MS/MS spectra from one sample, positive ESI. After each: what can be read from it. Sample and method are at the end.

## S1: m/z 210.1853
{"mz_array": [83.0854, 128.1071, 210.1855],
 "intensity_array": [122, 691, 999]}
Assigned ions: 128.1071 C7H14NO+, 83.0854 C6H11+. Ion formula C13H24NO+; adduct and structure open. Estimated probability 1.00. RT 978 s.
Ranked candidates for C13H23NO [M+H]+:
  N,N-dicyclohexylformamide, O=CN(C1CCCCC1)C1CCCCC1 (22%)
  N-cyclohexylcyclohexanecarboxamide, O=C(NC1CCCCC1)C1CCCCC1 (5%)
  none of these (73%)

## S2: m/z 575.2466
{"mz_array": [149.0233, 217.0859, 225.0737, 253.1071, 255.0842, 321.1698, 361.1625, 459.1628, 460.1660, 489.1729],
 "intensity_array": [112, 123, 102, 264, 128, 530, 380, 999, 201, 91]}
Assigned ions: 459.1628 C22H28NaO9+, 361.1625 C18H26NaO6+, 321.1698 C18H25O5+. Likely formula C28H40O11 ([M+Na]+, ion C28H40NaO11+). Estimated probability 0.95. RT 1022 s.

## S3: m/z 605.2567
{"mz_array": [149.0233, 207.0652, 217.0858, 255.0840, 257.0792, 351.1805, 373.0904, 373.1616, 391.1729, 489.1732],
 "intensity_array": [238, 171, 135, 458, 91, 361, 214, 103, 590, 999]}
Fragment formulas: 489.1732 C23H30NaO10+, 391.1729 C19H28NaO7+. Likely formula C29H42O12 ([M+Na]+, ion C29H42NaO12+). Estimated probability 0.93. RT 978 s.

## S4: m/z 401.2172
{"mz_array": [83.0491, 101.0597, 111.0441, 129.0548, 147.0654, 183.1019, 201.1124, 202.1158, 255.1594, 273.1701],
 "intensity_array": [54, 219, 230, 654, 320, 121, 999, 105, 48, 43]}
Fragment formulas: 201.1124 C10H17O4+, 147.0654 C6H11O4+, 129.0548 C6H9O3+, 111.0441 C6H7O2+. Ion formula C20H33O8+; adduct and structure open. Likely class: Carboxylic acids and derivatives. Estimated probability 1.00. RT 993 s.

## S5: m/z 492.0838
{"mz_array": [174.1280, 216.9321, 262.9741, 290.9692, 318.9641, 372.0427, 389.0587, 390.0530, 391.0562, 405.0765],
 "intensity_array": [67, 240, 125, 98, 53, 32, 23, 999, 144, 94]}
Unknown. RT 1074 s.

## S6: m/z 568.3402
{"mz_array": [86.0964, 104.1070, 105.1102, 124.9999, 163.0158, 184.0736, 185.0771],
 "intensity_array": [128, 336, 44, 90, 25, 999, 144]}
Level 3: LPC 22:6 | C30H50NO7P | [M+H]+. RT 1075 s.

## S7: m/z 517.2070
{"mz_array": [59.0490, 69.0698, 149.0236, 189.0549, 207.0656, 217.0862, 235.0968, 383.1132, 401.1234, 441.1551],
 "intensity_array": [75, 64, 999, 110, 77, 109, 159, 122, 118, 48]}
Tentative composition C27H33O10+. Estimated probability 0.81. RT 1012 s.

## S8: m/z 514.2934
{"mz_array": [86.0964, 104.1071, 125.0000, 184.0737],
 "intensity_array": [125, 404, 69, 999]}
[M+H]+ of LPC 18:5, C26H44NO7P (rule-based lipid annotation). RT 951 s.

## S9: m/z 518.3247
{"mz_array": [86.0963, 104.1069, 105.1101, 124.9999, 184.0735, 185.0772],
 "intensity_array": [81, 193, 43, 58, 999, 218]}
Level 3: LPC 18:3 | C26H48NO7P | [M+H]+. RT 1027 s.

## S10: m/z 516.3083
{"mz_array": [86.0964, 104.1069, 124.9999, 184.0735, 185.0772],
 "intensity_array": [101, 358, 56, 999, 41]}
[M+H]+ of LPC 18:4, C26H46NO7P (rule-based lipid annotation). RT 976 s.

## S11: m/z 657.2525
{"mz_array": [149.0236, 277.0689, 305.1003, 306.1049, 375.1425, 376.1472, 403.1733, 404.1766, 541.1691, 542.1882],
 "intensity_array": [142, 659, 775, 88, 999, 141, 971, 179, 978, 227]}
Fragments: 541.1691 C26H30NaO11+, 403.1733 C20H28NaO7+, 375.1425 C18H24NaO7+, 305.1003 C14H18NaO6+, 277.0689 C12H14NaO6+, 149.0236 C8H5O3+. Likely formula C32H42O13 ([M+Na]+, ion C32H42NaO13+). Estimated probability 0.93. RT 955 s.

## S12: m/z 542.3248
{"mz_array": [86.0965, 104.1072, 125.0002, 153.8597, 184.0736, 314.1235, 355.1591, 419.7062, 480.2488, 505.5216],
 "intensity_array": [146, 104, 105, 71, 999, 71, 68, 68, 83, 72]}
LPC 20:5, C28H48NO7P, [M+H]+; lysophosphatidylcholine by its class-specific fragments. The chain is known only by its carbons and double bonds. RT 1015 s.

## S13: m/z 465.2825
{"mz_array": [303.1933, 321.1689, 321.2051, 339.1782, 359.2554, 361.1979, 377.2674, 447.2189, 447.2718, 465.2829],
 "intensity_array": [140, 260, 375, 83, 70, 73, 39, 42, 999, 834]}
Assigned ions: 447.2718 C24H40NaO6+, 321.2051 C19H29O4+, 303.1933 C17H28NaO3+. Likely formula C24H42O7 ([M+Na]+, ion C24H42NaO7+). Estimated probability 0.98. RT 976 s.

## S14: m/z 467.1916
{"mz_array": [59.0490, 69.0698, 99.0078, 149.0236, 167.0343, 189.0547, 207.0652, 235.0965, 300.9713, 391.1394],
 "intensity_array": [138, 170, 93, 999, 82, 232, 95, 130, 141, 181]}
Ion formula C23H31O10+; adduct and structure open. Estimated probability 0.95. RT 908 s.

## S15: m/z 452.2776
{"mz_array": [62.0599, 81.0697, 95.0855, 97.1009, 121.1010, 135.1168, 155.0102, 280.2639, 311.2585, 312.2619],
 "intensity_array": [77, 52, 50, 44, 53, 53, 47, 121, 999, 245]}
[M+H]+ of LPE 16:1, C21H42NO7P (rule-based lipid annotation). RT 1035 s.

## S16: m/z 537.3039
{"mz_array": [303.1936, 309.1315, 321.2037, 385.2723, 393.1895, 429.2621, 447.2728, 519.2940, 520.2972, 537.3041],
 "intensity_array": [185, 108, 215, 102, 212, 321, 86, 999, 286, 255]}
Likely formula C27H46O9 ([M+Na]+, ion C27H46NaO9+). Estimated probability 0.98. RT 988 s.

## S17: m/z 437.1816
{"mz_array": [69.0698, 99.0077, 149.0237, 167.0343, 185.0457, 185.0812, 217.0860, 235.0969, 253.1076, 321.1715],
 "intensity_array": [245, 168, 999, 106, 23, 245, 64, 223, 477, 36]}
Ion formula C22H29O9+; adduct and structure open. Estimated probability 0.94. RT 946 s.
Ranked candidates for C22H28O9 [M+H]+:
  CC(C)(CO)COC(=O)c1ccc(C(=O)OCC(C)(C)COC(=O)C=CC(=O)O)cc1 (in silico) (13%)
  none of these (87%)

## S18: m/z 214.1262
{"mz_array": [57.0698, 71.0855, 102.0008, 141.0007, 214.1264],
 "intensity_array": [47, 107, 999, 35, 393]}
Peaks explained: 102.0008 C3H4NOS+, 71.0855 C5H11+. Octhilinone, CCCCCCCCn1sccc1=O; C11H19NOS, [M+H]+. No standard was run. Estimated probability 0.97. RT 912 s.
Ranked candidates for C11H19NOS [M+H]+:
  Octhilinone, CCCCCCCCn1sccc1=O (97%)
  none of these (3%)

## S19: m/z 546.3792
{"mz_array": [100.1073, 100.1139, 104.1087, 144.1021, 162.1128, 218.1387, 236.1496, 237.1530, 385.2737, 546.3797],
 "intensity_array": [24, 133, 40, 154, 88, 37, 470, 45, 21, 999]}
Level 3: LDGTS 22:6 | C32H51NO6 | [M+H]+. RT 1010 s.

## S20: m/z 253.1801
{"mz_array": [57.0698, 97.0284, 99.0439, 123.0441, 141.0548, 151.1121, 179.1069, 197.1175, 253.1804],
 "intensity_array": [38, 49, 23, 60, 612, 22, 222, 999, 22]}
Peaks explained: 197.1175 C11H17O3+, 179.1069 C11H15O2+, 141.0548 C7H9O3+. Likely formula C15H24O3 ([M+H]+, ion C15H25O3+). Estimated probability 0.94. RT 1021 s.
Ranked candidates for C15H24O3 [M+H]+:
  5,7-ditert-butyl-8-oxabicyclo[3.2.1]octane-3,6-dione, CC(C)(C)C1C(=O)C2(C(C)(C)C)CC(=O)CC1O2 (9%)
  CC(C)(C)CC(=O)C=CC=CC(=O)OC(C)(C)C (in silico) (4%)
  none of these (87%)

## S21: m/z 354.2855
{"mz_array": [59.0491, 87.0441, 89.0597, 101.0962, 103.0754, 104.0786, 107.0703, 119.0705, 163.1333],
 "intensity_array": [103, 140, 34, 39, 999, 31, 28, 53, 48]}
Likely formula C17H36O6 ([M+NH4]+, ion C17H40NO6+). Likely class: Organooxygen compounds. Estimated probability 0.94. RT 1014 s.
Ranked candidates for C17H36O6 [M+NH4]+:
  CCCCOCCOCCOCOCCOCCOCCCC (42%)
  none of these (58%)

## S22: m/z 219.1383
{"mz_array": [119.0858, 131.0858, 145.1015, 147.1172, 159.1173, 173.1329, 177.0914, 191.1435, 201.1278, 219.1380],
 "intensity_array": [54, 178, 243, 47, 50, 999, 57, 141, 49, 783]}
Ion formula C14H19O2+; adduct and structure open. Estimated probability 1.00. RT 944 s.

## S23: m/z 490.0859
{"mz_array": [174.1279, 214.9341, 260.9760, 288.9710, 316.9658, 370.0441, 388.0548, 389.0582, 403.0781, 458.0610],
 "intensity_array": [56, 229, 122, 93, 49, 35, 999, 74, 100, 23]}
No annotation. RT 1076 s.

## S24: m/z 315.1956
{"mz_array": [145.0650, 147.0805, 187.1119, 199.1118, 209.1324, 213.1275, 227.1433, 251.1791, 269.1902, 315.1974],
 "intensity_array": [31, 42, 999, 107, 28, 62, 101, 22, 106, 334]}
Level 2: 1,4a-dimethyl-9-oxo-7-propan-2-yl-3,4,10,10a-tetrahydro-2H-phenanthrene-1-carboxylic acid | C20H26O3 | [M+H]+ | CC(C)c1ccc2c(c1)C(=O)CC1C(C)(C(=O)O)CCCC21C Stereochemistry is not determined. Belongs to Prenol lipids. RT 1082 s.

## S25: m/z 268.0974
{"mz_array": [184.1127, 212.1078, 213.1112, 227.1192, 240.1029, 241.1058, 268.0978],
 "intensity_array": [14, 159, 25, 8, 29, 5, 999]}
Ion formula C16H14NO3+; adduct and structure open. Likely class: Coumarins and derivatives. Estimated probability 0.99. RT 935 s.
Ranked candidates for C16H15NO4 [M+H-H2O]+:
  Coumarin 343, O=C(O)c1cc2cc3c4c(c2oc1=O)CCCN4CCC3 (30%)
  none of these (70%)

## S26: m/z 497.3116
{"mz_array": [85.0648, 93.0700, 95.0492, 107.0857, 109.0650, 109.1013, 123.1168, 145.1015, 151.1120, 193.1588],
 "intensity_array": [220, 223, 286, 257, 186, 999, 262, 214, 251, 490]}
Peaks explained: 193.1588 C13H21O+, 123.1168 C9H15+, 109.1013 C8H13+, 95.0492 C6H7O+. Ion formula C27H45O8+; adduct and structure open. Estimated probability 0.98. RT 987 s.

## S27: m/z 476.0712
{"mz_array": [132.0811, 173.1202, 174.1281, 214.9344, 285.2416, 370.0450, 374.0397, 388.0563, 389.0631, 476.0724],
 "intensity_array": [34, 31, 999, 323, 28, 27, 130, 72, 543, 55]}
No confident match or formula. RT 950 s.

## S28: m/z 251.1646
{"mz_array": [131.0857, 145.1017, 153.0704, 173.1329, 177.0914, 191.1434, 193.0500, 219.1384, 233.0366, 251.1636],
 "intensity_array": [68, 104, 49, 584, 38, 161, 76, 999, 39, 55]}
Fragments: 219.1384 C14H19O2+, 191.1434 C13H19O+, 173.1329 C13H17+. Likely formula C15H22O3 ([M+H]+, ion C15H23O3+). Estimated probability 0.94. RT 946 s.
Ranked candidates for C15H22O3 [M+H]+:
  C=C1C2CCC(C)(C)C1CCC(=O)C2C(=O)OC (6%)
  3-(2-adamantyl)-2-(methoxymethyl)prop-2-enoic acid, COCC(=CC1C2CC3CC(C2)CC1C3)C(=O)O (4%)
  none of these (90%)

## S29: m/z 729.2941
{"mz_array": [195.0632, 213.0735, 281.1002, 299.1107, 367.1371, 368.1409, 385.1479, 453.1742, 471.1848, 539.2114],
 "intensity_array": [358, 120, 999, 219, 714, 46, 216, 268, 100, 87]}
Assigned ions: 367.1371 C16H24NaO8+, 281.1002 C12H18NaO6+, 195.0632 C8H12NaO4+. Likely formula C32H50O17 ([M+Na]+, ion C32H50NaO17+). Estimated probability 1.00. RT 954 s.
Ranked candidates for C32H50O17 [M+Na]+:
  CC(O)CC(=O)OC(C)CC(=O)OC(C)CC(=O)OC(C)CC(=O)OC(C)CC(=O)OC(C)CC(=O)OC(C)CC(=O)OC(C)CC(=O)O (in silico) (23%)
  none of these (77%)

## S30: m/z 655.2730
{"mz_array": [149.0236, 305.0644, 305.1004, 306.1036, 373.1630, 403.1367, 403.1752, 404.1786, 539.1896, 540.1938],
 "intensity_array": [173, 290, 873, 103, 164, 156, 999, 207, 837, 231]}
Peaks explained: 539.1896 C27H32NaO10+, 403.1752 C22H27O7+, 305.1004 C14H18NaO6+. Likely formula C33H44O12 ([M+Na]+, ion C33H44NaO12+). Estimated probability 0.94. RT 1090 s.

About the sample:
Source given for the study: environmental samples
Mass spectrometer: Q Exactive
Preparation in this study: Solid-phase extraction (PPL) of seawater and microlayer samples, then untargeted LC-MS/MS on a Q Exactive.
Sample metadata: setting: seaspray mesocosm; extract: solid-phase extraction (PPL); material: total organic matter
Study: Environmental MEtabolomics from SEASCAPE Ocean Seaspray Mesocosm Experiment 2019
